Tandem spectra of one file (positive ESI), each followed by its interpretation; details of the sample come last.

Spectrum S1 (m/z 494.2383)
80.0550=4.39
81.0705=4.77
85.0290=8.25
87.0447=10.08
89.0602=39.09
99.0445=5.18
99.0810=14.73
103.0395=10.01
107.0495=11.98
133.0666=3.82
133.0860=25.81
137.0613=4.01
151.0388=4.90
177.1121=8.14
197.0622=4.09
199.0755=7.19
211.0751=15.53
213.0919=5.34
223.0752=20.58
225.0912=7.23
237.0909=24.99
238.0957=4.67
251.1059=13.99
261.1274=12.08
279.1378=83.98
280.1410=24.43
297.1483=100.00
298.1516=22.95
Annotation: C25H36NO9+; most likely C25H32O9 as [M+NH4]+. No structure assigned. RT = 182 s.
Peaks:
- 81.0705 C6H9+
- 85.0290 C4H5O2+
- 87.0447 C4H7O2+
- 89.0602 C4H9O2+
- 99.0445 C5H7O2+
- 99.0810 C6H11O+
- 103.0395 C4H7O3+
- 107.0495 C7H7O+
- 133.0860 C6H13O3+
- 151.0388 C8H7O3+
- 177.1121 C8H17O4+
- 199.0755 C13H11O2+
- 211.0751 C14H11O2+
- 213.0919 C14H13O2+
- 223.0752 C15H11O2+
- 225.0912 C15H13O2+
- 237.0909 C16H13O2+
- 251.1059 C17H15O2+
- 261.1274 C19H17O+
- 297.1483 C19H21O3+ loss of C6H15NO6

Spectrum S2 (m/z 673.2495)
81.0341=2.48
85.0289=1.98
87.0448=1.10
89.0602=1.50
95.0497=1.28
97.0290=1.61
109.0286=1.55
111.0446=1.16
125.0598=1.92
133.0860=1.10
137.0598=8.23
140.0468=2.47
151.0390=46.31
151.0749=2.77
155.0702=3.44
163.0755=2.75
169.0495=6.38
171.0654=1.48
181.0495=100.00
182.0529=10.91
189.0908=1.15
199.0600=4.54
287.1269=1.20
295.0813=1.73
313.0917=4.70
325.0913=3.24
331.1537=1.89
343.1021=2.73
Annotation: Composition C34H41O14+; not identified further. RT = 189 s.
Peaks:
- 137.0598 C8H9O2+
- 151.0390 C8H7O3+
- 169.0495 C8H9O4+
- 181.0495 C9H9O4+
- 199.0600 C9H11O5+
- 313.0917 C14H17O8+

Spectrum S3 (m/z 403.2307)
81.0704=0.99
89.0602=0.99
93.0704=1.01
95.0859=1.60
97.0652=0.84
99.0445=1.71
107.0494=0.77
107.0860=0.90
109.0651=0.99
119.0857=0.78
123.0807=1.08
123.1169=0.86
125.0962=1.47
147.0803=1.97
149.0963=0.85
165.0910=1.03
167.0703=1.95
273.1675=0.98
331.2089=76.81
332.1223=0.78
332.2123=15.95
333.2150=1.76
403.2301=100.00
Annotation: C18H36NaO8+; most likely C18H36O8 as [M+Na]+. No structure assigned. RT = 201 s.
Candidates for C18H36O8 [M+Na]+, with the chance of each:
- CCC(C)COCCOCCOCCOCCOCCOCCC(=O)O: 0.24
- CC(O)COC(C)COC(C)COC(C)COC(C)COCCC(=O)O: 0.23
- CCCCCOCCOCCOCCOCCOCCOCCC(=O)O: 0.04
- something else: 0.49
Peaks:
- 331.2089 C15H32NaO6+ loss of C3H4O2
- 403.2301 C18H36NaO8+ (precursor)

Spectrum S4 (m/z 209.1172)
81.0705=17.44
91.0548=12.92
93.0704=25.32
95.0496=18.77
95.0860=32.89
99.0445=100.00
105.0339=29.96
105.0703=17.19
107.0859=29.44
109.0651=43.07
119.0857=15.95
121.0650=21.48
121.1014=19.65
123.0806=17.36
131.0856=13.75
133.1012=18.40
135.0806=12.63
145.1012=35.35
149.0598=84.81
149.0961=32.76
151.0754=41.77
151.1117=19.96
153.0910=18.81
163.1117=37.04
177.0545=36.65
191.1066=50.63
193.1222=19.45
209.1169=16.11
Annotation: Composition C12H17O3+; not identified further. RT = 175 s.
Peaks:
- 81.0705 C6H9+ loss of C6H8O3
- 91.0548 C7H7+ loss of C5H10O3
- 93.0704 C7H9+ loss of C5H8O3
- 95.0496 C6H7O+ loss of C6H10O2
- 95.0860 C7H11+ loss of C5H6O3
- 99.0445 C5H7O2+ loss of C7H10O
- 105.0339 C7H5O+ loss of C5H12O2
- 105.0703 C8H9+ loss of C4H8O3
- 107.0859 C8H11+ loss of C4H6O3
- 109.0651 C7H9O+ loss of C5H8O2
- 119.0857 C9H11+ loss of C3H6O3
- 121.0650 C8H9O+ loss of C4H8O2
- 121.1014 C9H13+ loss of C3H4O3
- 123.0806 C8H11O+ loss of C4H6O2
- 131.0856 C10H11+ loss of C2H6O3
- 133.1012 C10H13+ loss of C2H4O3
- 135.0806 C9H11O+ loss of C3H6O2
- 145.1012 C11H13+ loss of CH2O2 + H2O
- 149.0598 C9H9O2+ loss of C3H8O
- 149.0961 C10H13O+ loss of C2H4O2
- 151.0754 C9H11O2+ loss of C3H6O
- 151.1117 C10H15O+ loss of C2H2O2
- 153.0910 C9H13O2+ loss of C3H4O
- 163.1117 C11H15O+ loss of CH2O2
- 191.1066 C12H15O2+ loss of H2O
- 209.1169 C12H17O3+ (precursor)

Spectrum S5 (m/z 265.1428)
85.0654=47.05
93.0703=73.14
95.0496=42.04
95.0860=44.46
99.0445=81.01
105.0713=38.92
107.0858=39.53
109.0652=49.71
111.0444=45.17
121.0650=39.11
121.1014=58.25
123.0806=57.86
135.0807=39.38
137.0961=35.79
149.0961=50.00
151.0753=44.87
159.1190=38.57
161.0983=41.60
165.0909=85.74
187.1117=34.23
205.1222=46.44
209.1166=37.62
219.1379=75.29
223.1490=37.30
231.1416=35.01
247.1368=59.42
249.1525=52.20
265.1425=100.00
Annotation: Composition C15H21O4+; not identified further. RT = 191 s.
Peaks:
- 85.0654 C5H9O+ loss of C10H12O3
- 93.0703 C7H9+ loss of C8H12O4
- 95.0496 C6H7O+ loss of C9H14O3
- 95.0860 C7H11+ loss of C8H10O4
- 99.0445 C5H7O2+ loss of C10H14O2
- 107.0858 C8H11+ loss of C7H10O4
- 109.0652 C7H9O+ loss of C8H12O3
- 111.0444 C6H7O2+ loss of C9H14O2
- 121.0650 C8H9O+ loss of C7H12O3
- 121.1014 C9H13+ loss of C6H8O4
- 123.0806 C8H11O+ loss of C7H10O3
- 135.0807 C9H11O+ loss of C6H10O3
- 137.0961 C9H13O+ loss of C6H8O3
- 149.0961 C10H13O+ loss of C5H8O3
- 151.0753 C9H11O2+ loss of C6H10O2
- 165.0909 C10H13O2+ loss of C5H8O2
- 187.1117 C13H15O+ loss of C2H6O3
- 205.1222 C13H17O2+ loss of C2H4O2
- 209.1166 C12H17O3+ loss of C3H4O
- 219.1379 C14H19O2+ loss of CH2O2
- 265.1425 C15H21O4+ (precursor)

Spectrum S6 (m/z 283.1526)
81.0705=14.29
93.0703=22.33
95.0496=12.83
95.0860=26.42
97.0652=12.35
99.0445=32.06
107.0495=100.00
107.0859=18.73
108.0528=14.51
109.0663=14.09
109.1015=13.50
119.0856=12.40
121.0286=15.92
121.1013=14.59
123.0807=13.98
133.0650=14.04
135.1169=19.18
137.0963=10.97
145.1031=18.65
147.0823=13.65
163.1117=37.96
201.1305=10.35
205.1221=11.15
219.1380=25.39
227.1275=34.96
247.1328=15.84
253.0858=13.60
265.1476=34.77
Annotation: C15H23O5+; most likely C15H22O5 as [M+H]+. No structure assigned. RT = 190 s.
Peaks:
- 81.0705 C6H9+
- 93.0703 C7H9+ loss of C8H14O5
- 95.0496 C6H7O+ loss of C9H16O4
- 95.0860 C7H11+ loss of C8H12O5
- 97.0652 C6H9O+ loss of C9H14O4
- 99.0445 C5H7O2+ loss of C10H16O3
- 107.0495 C7H7O+ loss of C8H16O4
- 107.0859 C8H11+ loss of C7H12O5
- 109.1015 C8H13+ loss of C7H10O5
- 119.0856 C9H11+ loss of C6H12O5
- 121.0286 C7H5O2+ loss of C8H18O3
- 121.1013 C9H13+ loss of C6H10O5
- 123.0807 C8H11O+ loss of C7H12O4
- 133.0650 C9H9O+ loss of C6H14O4
- 135.1169 C10H15+ loss of C5H8O5
- 137.0963 C9H13O+ loss of C6H10O4
- 163.1117 C11H15O+ loss of C4H8O4
- 205.1221 C13H17O2+ loss of C2H6O3
- 219.1380 C14H19O2+ loss of CH2O2 + H2O
- 227.1275 C12H19O4+ loss of C3H4O
- 247.1328 C15H19O3+ loss of 2 H2O

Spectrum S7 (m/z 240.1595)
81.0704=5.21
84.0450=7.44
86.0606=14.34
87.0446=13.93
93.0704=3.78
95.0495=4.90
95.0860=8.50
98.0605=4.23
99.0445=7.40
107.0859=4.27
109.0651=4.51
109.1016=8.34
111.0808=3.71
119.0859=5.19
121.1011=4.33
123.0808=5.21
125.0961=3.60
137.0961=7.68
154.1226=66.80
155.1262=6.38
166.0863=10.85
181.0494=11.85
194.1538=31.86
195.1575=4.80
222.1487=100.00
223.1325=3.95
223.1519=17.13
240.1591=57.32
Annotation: Composition C13H22NO3+; not identified further. RT = 189 s.
Peaks:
- 81.0704 C6H9+ loss of C7H13NO3
- 84.0450 C4H6NO+ loss of C9H16O2
- 86.0606 C4H8NO+ loss of C9H14O2
- 87.0446 C4H7O2+ loss of C9H15NO
- 95.0495 C6H7O+ loss of C7H15NO2
- 95.0860 C7H11+ loss of C6H11NO3
- 98.0605 C5H8NO+ loss of C8H14O2
- 99.0445 C5H7O2+ loss of C8H15NO
- 107.0859 C8H11+ loss of C5H11NO3
- 109.0651 C7H9O+ loss of C6H13NO2
- 109.1016 C8H13+ loss of C5H9NO3
- 119.0859 C9H11+ loss of C4H11NO3
- 121.1011 C9H13+ loss of C4H9NO3
- 123.0808 C8H11O+ loss of C5H11NO2
- 137.0961 C9H13O+ loss of C4H9NO2
- 154.1226 C9H16NO+ loss of C4H6O2
- 166.0863 C9H12NO2+ loss of C4H10O
- 194.1538 C12H20NO+ loss of CH2O2
- 222.1487 C13H20NO2+ loss of H2O
- 240.1591 C13H22NO3+ (precursor)

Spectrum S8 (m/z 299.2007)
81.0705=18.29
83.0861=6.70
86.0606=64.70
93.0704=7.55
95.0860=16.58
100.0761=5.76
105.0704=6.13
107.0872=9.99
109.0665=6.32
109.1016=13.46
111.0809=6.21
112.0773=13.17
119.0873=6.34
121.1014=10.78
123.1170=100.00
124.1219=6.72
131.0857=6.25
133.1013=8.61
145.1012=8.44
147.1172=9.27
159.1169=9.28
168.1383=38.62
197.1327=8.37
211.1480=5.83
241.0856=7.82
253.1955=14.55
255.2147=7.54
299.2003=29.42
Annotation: Composition C20H27O2+; not identified further. RT = 221 s.
Peaks:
- 81.0705 C6H9+
- 83.0861 C6H11+
- 93.0704 C7H9+
- 95.0860 C7H11+
- 105.0704 C8H9+ loss of C12H18O2
- 109.1016 C8H13+ loss of C12H14O2
- 111.0809 C7H11O+ loss of C13H16O
- 121.1014 C9H13+ loss of C11H14O2
- 123.1170 C9H15+ loss of C11H12O2
- 131.0857 C10H11+ loss of C10H16O2
- 133.1013 C10H13+ loss of C10H14O2
- 145.1012 C11H13+ loss of C9H14O2
- 147.1172 C11H15+ loss of C9H12O2
- 159.1169 C12H15+ loss of C8H12O2
- 197.1327 C15H17+ loss of C5H10O2
- 211.1480 C16H19+ loss of C4H8O2
- 253.1955 C19H25+ loss of CH2O2
- 299.2003 C20H27O2+ (precursor)

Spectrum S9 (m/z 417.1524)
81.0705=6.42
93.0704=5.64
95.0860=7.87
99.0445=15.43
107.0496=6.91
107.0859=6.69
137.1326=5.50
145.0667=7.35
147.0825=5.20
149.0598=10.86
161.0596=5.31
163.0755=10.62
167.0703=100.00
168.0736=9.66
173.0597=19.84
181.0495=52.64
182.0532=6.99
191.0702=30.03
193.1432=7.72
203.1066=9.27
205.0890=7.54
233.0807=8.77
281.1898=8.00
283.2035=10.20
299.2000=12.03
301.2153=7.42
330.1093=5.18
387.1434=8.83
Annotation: Composition C22H25O8+; not identified further. Class: Furanoid lignans. RT = 221 s.
Peaks:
- 81.0705 C6H9+
- 93.0704 C7H9+
- 95.0860 C7H11+
- 99.0445 C5H7O2+
- 107.0496 C7H7O+
- 107.0859 C8H11+
- 137.1326 C10H17+
- 149.0598 C9H9O2+
- 161.0596 C10H9O2+
- 163.0755 C10H11O2+
- 167.0703 C9H11O3+
- 173.0597 C11H9O2+
- 181.0495 C9H9O4+
- 191.0702 C11H11O3+
- 203.1066 C13H15O2+
- 233.0807 C13H13O4+ loss of C9H12O4
- 387.1434 C21H23O7+ loss of CH2O

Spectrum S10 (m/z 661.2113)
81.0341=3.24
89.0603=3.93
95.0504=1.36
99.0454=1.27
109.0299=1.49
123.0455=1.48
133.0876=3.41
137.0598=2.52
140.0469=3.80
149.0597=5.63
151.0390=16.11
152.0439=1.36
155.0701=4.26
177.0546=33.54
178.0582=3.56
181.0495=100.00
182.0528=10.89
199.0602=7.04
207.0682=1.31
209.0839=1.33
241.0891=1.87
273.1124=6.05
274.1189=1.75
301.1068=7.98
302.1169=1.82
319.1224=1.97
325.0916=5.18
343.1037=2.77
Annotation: Composition C32H37O15+; not identified further. RT = 172 s.
Peaks:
- 149.0597 C9H9O2+
- 151.0390 C8H7O3+
- 155.0701 C8H11O3+
- 177.0546 C10H9O3+
- 181.0495 C9H9O4+
- 199.0602 C9H11O5+
- 273.1124 C16H17O4+
- 301.1068 C17H17O5+
- 325.0916 C15H17O8+

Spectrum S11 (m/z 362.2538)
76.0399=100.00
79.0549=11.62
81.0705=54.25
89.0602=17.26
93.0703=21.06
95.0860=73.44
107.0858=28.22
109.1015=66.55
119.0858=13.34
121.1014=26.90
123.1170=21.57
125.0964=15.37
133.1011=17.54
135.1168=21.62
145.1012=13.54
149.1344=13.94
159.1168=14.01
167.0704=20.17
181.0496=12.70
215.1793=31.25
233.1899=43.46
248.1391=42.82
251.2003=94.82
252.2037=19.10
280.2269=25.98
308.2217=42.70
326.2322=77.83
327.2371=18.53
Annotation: C18H36NO6+; most likely C18H35NO6 as [M+H]+. No structure assigned. Class: Carboxylic acids and derivatives. RT = 174 s.
Candidates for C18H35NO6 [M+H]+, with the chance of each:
- O=C(O)CNC(=O)CCCCCCCC(O)C(O)CCCCCCO (in silico): 0.16
- something else: 0.84
Peaks:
- 76.0399 C2H6NO2+
- 79.0549 C6H7+
- 81.0705 C6H9+
- 89.0602 C4H9O2+
- 93.0703 C7H9+
- 95.0860 C7H11+
- 107.0858 C8H11+
- 109.1015 C8H13+
- 119.0858 C9H11+
- 121.1014 C9H13+
- 123.1170 C9H15+
- 125.0964 C8H13O+
- 133.1011 C10H13+
- 135.1168 C10H15+
- 145.1012 C11H13+
- 159.1168 C12H15+
- 167.0704 C9H11O3+ loss of C9H25NO3
- 181.0496 C9H9O4+ loss of C9H27NO2
- 215.1793 C16H23+ loss of C2H13NO6
- 233.1899 C16H25O+ loss of C2H11NO5
- 251.2003 C16H27O2+ loss of C2H9NO4
- 280.2269 C17H30NO2+ loss of CH6O4
- 308.2217 C18H30NO3+ loss of 3 H2O
- 326.2322 C18H32NO4+ loss of 2 H2O

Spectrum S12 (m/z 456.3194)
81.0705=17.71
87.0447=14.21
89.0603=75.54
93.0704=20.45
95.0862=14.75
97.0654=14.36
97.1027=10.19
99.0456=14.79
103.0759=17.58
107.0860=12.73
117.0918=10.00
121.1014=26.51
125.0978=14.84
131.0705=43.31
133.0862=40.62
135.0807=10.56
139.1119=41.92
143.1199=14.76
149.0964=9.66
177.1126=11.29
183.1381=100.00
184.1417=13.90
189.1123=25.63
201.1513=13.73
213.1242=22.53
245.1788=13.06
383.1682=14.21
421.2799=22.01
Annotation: C21H46NO9+; most likely C21H42O9 as [M+NH4]+. No structure assigned. RT = 212 s.
Candidates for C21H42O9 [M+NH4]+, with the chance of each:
- O=C(CCCCCCCCO)OCCOCCOCCOCCOCCOCCO (in silico): 0.07
- O=C(O)CCCCCCCCOCCOCCOCCOCCOCCOCCO (in silico): 0.03
- something else: 0.90
Peaks:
- 81.0705 C6H9+
- 87.0447 C4H7O2+
- 89.0603 C4H9O2+
- 93.0704 C7H9+
- 95.0862 C7H11+
- 97.0654 C6H9O+
- 103.0759 C5H11O2+
- 107.0860 C8H11+
- 117.0918 C6H13O2+
- 121.1014 C9H13+
- 131.0705 C6H11O3+
- 133.0862 C6H13O3+
- 135.0807 C9H11O+
- 139.1119 C9H15O+
- 149.0964 C10H13O+
- 177.1126 C8H17O4+
- 183.1381 C11H19O2+
- 189.1123 C9H17O4+
- 201.1513 C14H19N+•
- 421.2799 C21H41O8+ loss of H2O + NH3

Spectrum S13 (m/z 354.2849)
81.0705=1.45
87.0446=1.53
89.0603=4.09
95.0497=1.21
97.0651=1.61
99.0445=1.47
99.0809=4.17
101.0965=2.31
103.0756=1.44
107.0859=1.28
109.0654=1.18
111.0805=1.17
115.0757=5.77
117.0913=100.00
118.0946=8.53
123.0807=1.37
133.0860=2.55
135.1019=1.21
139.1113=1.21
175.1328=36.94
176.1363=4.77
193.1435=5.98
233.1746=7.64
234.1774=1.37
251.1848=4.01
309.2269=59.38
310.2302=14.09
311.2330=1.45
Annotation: C17H40NO6+; most likely C17H36O6 as [M+NH4]+. No structure assigned. Class: Organooxygen compounds. RT = 172 s.
Candidates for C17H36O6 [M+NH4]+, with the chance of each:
- CCOCC(C)OCC(C)OCC(C)OCC(C)OCC(C)O: 0.43
- CCOC(C)COC(C)COC(C)COC(C)COC(C)CO: 0.11
- CCOCCCOCCCOCCCOCCCOCCCO (in silico): 0.03
- something else: 0.43
Peaks:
- 89.0603 C4H9O2+
- 99.0809 C6H11O+
- 115.0757 C6H11O2+
- 117.0913 C6H13O2+
- 175.1328 C9H19O3+ loss of C8H21NO3
- 193.1435 C9H21O4+ loss of C8H19NO2
- 251.1848 C12H27O5+ loss of C5H13NO
- 309.2269 C15H33O6+ loss of C2H7N

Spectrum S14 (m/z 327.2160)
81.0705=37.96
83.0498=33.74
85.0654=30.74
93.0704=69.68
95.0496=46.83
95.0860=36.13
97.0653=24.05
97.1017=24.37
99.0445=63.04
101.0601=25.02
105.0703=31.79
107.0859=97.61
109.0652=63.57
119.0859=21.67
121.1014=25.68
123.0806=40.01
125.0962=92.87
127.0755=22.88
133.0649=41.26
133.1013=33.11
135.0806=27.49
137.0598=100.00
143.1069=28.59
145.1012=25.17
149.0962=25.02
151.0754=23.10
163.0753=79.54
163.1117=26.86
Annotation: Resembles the [M+H-H2O]+ spectrum of FA 18:3;O2 (m/z 293.2111); the precursor differs by +H2O2. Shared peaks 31, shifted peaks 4. Ion formula C18H31O5+. The link is tentative. RT = 180 s.
Peaks:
- 81.0705 C6H9+
- 83.0498 C5H7O+
- 85.0654 C5H9O+
- 93.0704 C7H9+
- 95.0496 C6H7O+
- 95.0860 C7H11+
- 97.0653 C6H9O+
- 97.1017 C7H13+
- 101.0601 C5H9O2+
- 105.0703 C8H9+
- 107.0859 C8H11+
- 109.0652 C7H9O+
- 119.0859 C9H11+
- 121.1014 C9H13+
- 123.0806 C8H11O+
- 125.0962 C8H13O+
- 127.0755 C7H11O2+
- 133.1013 C10H13+ loss of C8H18O5
- 135.0806 C9H11O+ loss of C9H20O4
- 143.1069 C8H15O2+ loss of C10H16O3
- 145.1012 C11H13+ loss of C7H18O5
- 149.0962 C10H13O+ loss of C8H18O4
- 151.0754 C9H11O2+ loss of C9H20O3
- 163.1117 C11H15O+ loss of C7H16O4

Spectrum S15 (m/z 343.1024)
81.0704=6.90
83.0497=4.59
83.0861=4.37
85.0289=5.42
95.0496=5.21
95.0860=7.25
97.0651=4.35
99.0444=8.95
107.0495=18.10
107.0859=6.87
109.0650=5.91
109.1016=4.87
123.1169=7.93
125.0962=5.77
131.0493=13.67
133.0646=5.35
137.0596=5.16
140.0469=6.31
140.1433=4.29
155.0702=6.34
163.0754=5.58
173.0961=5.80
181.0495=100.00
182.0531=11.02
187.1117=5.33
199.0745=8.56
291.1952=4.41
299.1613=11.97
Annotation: C15H19O9+; most likely C15H18O9 as [M+H]+. No structure assigned. RT = 196 s.
Peaks:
- 81.0704 C6H9+
- 83.0497 C5H7O+
- 83.0861 C6H11+
- 85.0289 C4H5O2+
- 95.0496 C6H7O+
- 95.0860 C7H11+
- 97.0651 C6H9O+
- 99.0444 C5H7O2+
- 107.0495 C7H7O+
- 107.0859 C8H11+
- 109.0650 C7H9O+
- 109.1016 C8H13+
- 123.1169 C9H15+
- 125.0962 C8H13O+
- 131.0493 C9H7O+
- 133.0646 C9H9O+
- 137.0596 C8H9O2+
- 155.0702 C8H11O3+ loss of C7H8O6
- 163.0754 C10H11O2+ loss of C5H8O7
- 173.0961 C12H13O+ loss of C3H6O8
- 181.0495 C9H9O4+ loss of C6H10O5
- 187.1117 C13H15O+ loss of C2H4O8
- 199.0745 C13H11O2+ loss of C2H8O7

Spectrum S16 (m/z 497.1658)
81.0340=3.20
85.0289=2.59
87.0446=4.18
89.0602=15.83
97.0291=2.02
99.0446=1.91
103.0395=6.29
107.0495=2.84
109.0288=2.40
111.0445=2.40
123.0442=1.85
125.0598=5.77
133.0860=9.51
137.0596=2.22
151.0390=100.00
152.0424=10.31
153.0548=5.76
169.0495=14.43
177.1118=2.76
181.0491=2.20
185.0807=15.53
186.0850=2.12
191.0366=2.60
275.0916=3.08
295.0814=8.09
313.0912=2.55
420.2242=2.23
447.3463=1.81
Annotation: Composition C23H29O12+; not identified further. Class: Tannins. RT = 181 s.
Peaks:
- 87.0446 C4H7O2+
- 89.0602 C4H9O2+
- 103.0395 C4H7O3+
- 125.0598 C7H9O2+
- 133.0860 C6H13O3+
- 151.0390 C8H7O3+
- 153.0548 C8H9O3+
- 169.0495 C8H9O4+
- 185.0807 C9H13O4+
- 295.0814 C14H15O7+

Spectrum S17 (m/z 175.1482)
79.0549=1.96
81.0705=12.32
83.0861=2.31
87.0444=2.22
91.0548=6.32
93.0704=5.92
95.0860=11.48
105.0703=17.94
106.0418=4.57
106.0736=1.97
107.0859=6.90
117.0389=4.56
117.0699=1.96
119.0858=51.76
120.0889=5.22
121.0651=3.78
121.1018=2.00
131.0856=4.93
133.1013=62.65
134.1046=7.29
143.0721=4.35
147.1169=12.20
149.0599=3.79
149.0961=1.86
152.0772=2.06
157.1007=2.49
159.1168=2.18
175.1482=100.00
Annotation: Composition C13H19+; not identified further. RT = 213 s.
Peaks:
- 81.0705 C6H9+ loss of C7H10
- 91.0548 C7H7+ loss of C6H12
- 93.0704 C7H9+ loss of C6H10
- 95.0860 C7H11+ loss of C6H8
- 105.0703 C8H9+ loss of C5H10
- 107.0859 C8H11+ loss of C5H8
- 119.0858 C9H11+ loss of C4H8
- 131.0856 C10H11+ loss of C3H8
- 133.1013 C10H13+ loss of C3H6
- 147.1169 C11H15+ loss of C2H4
- 175.1482 C13H19+ (precursor)

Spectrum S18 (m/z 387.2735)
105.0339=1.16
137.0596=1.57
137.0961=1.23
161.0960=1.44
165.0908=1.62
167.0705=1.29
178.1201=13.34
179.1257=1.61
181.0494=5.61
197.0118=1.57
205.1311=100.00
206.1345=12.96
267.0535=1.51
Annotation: Composition C20H36N4NaO2+; not identified further. RT = 177 s.
Peaks:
- 178.1201 C9H17NNaO+
- 205.1311 C10H18N2NaO+ loss of C10H18N2O

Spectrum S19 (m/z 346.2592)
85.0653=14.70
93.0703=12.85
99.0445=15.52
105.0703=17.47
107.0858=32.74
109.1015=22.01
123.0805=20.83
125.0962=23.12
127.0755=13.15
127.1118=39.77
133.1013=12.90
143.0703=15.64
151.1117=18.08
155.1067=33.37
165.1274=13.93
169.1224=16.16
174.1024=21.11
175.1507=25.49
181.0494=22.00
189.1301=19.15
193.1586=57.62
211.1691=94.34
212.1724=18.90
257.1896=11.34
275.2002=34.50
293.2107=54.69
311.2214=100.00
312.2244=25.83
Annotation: C18H36NO5+; most likely C18H32O5 as [M+NH4]+. No structure assigned. RT = 204 s.
Peaks:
- 85.0653 C5H9O+
- 93.0703 C7H9+
- 99.0445 C5H7O2+
- 105.0703 C8H9+
- 107.0858 C8H11+
- 109.1015 C8H13+
- 123.0805 C8H11O+
- 125.0962 C8H13O+
- 127.0755 C7H11O2+
- 127.1118 C8H15O+
- 133.1013 C10H13+
- 143.0703 C7H11O3+
- 151.1117 C10H15O+ loss of C8H21NO4
- 155.1067 C9H15O2+ loss of C9H21NO3
- 165.1274 C11H17O+ loss of C7H19NO4
- 169.1224 C10H17O2+ loss of C8H19NO3
- 211.1691 C13H23O2+ loss of C5H13NO3
- 257.1896 C18H25O+ loss of H11NO4
- 275.2002 C18H27O2+ loss of H9NO3
- 293.2107 C18H29O3+ loss of 2 H2O + NH3
- 311.2214 C18H31O4+ loss of H2O + NH3

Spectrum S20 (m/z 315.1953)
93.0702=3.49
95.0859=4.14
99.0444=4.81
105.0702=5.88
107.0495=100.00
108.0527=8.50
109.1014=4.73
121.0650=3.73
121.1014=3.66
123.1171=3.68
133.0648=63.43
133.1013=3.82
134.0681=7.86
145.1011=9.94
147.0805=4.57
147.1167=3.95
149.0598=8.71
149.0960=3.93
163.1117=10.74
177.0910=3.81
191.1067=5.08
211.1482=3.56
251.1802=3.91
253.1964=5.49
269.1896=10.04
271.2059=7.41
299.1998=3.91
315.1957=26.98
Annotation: Composition C20H27O3+; not identified further. RT = 204 s.
Peaks:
- 95.0859 C7H11+
- 99.0444 C5H7O2+
- 105.0702 C8H9+
- 107.0495 C7H7O+
- 109.1014 C8H13+
- 133.0648 C9H9O+ loss of C11H18O2
- 145.1011 C11H13+ loss of C9H14O3
- 147.0805 C10H11O+ loss of C10H16O2
- 149.0598 C9H9O2+ loss of C11H18O
- 163.1117 C11H15O+ loss of C9H12O2
- 191.1067 C12H15O2+ loss of C8H12O
- 253.1964 C19H25+ loss of CH2O3
- 269.1896 C19H25O+ loss of CH2O2
- 271.2059 C19H27O+ loss of CO2
- 315.1957 C20H27O3+ (precursor)

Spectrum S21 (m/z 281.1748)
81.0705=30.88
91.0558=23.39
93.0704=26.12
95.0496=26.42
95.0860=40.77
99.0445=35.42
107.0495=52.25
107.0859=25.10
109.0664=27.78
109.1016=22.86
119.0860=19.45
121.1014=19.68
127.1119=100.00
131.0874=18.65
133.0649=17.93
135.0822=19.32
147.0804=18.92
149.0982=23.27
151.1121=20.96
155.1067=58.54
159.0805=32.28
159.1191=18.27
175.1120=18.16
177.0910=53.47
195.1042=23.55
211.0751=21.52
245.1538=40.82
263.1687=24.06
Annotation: C16H25O4+; most likely C16H24O4 as [M+H]+. No structure assigned. RT = 208 s.
Peaks:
- 81.0705 C6H9+
- 93.0704 C7H9+ loss of C9H16O4
- 95.0496 C6H7O+ loss of C10H18O3
- 95.0860 C7H11+ loss of C9H14O4
- 99.0445 C5H7O2+ loss of C11H18O2
- 107.0495 C7H7O+ loss of C9H18O3
- 107.0859 C8H11+ loss of C8H14O4
- 109.1016 C8H13+ loss of C8H12O4
- 119.0860 C9H11+ loss of C7H14O4
- 121.1014 C9H13+ loss of C7H12O4
- 127.1119 C8H15O+ loss of C8H10O3
- 133.0649 C9H9O+ loss of C7H16O3
- 147.0804 C10H11O+ loss of C6H14O3
- 151.1121 C10H15O+ loss of C6H10O3
- 155.1067 C9H15O2+ loss of C7H10O2
- 175.1120 C12H15O+ loss of C4H10O3
- 177.0910 C11H13O2+ loss of C5H12O2
- 245.1538 C16H21O2+ loss of 2 H2O

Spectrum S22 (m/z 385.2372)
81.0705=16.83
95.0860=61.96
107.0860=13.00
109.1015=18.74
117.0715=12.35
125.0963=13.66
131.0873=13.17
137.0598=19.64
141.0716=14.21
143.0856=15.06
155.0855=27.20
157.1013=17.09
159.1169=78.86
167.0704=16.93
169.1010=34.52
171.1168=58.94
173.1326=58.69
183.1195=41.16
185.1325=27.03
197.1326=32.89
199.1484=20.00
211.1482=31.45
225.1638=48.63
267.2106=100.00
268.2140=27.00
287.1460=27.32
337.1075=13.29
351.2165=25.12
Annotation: Composition C24H33O4+; not identified further. RT = 219 s.
Peaks:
- 81.0705 C6H9+
- 95.0860 C7H11+
- 107.0860 C8H11+
- 109.1015 C8H13+
- 125.0963 C8H13O+
- 137.0598 C8H9O2+
- 143.0856 C11H11+
- 155.0855 C12H11+
- 157.1013 C12H13+
- 159.1169 C12H15+
- 167.0704 C9H11O3+
- 169.1010 C13H13+
- 171.1168 C13H15+
- 173.1326 C13H17+
- 185.1325 C14H17+
- 197.1326 C15H17+ loss of C9H16O4
- 199.1484 C15H19+ loss of C9H14O4
- 211.1482 C16H19+ loss of C8H14O4
- 225.1638 C17H21+ loss of C7H12O4
- 267.2106 C20H27+ loss of C4H6O4

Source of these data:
Source given for the study: environmental samples
Acquired on: Q Exactive
Preparation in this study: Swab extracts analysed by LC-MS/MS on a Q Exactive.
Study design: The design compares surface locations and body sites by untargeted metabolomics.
Area: Driver
Material: car surface swab
Title: MS Human habitat Group 3
